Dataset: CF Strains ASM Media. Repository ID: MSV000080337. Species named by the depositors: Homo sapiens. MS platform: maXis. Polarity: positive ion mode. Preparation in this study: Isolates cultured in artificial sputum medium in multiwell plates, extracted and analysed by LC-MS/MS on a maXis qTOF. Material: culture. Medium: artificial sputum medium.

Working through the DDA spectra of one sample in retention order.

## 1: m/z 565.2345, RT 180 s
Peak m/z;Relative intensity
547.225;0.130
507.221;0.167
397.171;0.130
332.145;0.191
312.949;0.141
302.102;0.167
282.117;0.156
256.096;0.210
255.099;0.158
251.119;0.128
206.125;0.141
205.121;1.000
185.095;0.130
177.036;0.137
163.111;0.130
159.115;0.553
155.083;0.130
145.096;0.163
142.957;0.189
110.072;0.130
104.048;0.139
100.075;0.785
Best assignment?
Best structure, with high confidence: Aerobactin, CC(=O)N(O)CCCCC(NC(=O)CC(O)(CC(=O)NC(CCCCN(O)C(C)=O)C(=O)O)C(=O)O)C(=O)O (C22H36N4O13, [M+H]+). Class: Carboxylic acids and derivatives. Estimated probability 1.00.
Candidates for C22H36N4O13 [M+H]+, with the chance of each: Aerobactin, CC(=O)N(O)CCCCC(NC(=O)CC(O)(CC(=O)NC(CCCCN(O)C(C)=O)C(=O)O)C(=O)O)C(=O)O (100%) | not listed (0%)

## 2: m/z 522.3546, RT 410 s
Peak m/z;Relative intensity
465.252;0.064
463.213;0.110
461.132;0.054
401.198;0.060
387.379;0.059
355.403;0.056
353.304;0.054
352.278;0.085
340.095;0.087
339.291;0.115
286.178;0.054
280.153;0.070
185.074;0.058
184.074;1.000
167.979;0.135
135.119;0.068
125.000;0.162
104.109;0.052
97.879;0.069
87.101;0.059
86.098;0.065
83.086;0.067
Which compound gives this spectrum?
The ion is C26H53NO7P+. Class: Glycerophospholipids. Estimated probability 0.97.

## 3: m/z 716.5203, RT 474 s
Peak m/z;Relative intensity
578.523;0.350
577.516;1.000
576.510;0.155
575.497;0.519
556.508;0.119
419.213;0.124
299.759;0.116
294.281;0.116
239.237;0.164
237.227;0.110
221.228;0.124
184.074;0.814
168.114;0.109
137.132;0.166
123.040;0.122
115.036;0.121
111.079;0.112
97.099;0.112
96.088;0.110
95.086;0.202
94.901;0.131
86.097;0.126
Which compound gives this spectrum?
The ion is C39H75NO8P+. Class: Glycerophospholipids. Estimated probability 0.99.
